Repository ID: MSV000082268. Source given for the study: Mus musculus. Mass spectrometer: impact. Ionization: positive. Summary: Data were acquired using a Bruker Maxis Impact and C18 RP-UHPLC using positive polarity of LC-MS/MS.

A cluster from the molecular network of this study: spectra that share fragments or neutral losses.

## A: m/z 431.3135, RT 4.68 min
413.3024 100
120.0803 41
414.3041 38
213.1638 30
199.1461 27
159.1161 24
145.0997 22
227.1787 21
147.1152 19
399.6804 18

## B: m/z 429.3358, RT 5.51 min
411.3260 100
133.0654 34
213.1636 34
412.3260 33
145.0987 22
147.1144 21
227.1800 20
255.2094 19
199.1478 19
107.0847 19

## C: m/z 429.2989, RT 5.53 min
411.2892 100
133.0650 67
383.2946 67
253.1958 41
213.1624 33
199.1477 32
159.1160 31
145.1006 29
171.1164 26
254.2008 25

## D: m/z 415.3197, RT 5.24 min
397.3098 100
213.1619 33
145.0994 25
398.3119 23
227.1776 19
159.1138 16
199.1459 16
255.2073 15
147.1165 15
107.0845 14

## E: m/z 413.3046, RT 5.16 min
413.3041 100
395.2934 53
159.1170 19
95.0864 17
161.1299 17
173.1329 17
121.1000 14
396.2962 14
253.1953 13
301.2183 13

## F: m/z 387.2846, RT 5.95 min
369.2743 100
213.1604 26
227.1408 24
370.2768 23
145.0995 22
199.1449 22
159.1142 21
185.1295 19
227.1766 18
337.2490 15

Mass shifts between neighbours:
A vs D: delta m/z 15.9938, +O
D vs F: delta m/z 28.0351, +C2H4
B vs D: delta m/z 14.0161, +CH2
D vs E: delta m/z 2.0151, +H2
C vs D: delta m/z 13.9792, +O -H2

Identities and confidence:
D: Neutral formula C27H46O5 ([M+H-2H2O]+); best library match trihydroxycholestanoic acid, SMILES C12CC(O)CCC1(C)C1CC(O)C3(C)C(C(C)CCCC(C)C(=O)O)CCC3C1C(O)C2. (Lipids and lipid-like molecules / Steroids and steroid derivatives)
A: Peaks explained: 413.3024 C27H41O3+, 227.1787 C17H23+, 213.1638 C16H21+, 159.1161 C12H15+. [M+H-2H2O]+ of C27H46O6; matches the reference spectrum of CC(CCCC(CO)C(=O)O)C1CCC2C3C(O)CC4CC(O)CCC4(C)C3CC(O)C12C.
F: Fragment formulas: 369.2743 C25H37O2+, 227.1766 C17H23+, 227.1408 C16H19O+, 145.0995 C11H13+. C25H42O5, seen as [M+H-2H2O]+; assigned to Cholic Acid, Methyl Ester, COC(=O)CCC(C)C1CCC2C3C(O)CC4CC(O)CCC4(C)C3CC(O)C12C.
B: The ion is C28H45O3+.
E: The ion is C27H41O3+. Likely class: Steroids and steroid derivatives.
C: Main product ions: 411.2892 C27H39O3+, 133.0650 C9H9O+. Level 3: related to the [M+H-2H2O]+ ion of Anhydroscymnol, CC(CCC1OCC1CO)C1CCC2C3C(O)CC4CC(O)CCC4(C)C3CC(O)C12C, with +O -H2 (+13.9793 Da). That gives C27H41O4+. Suggests CH2 oxidized to a carbonyl. The link is tentative.
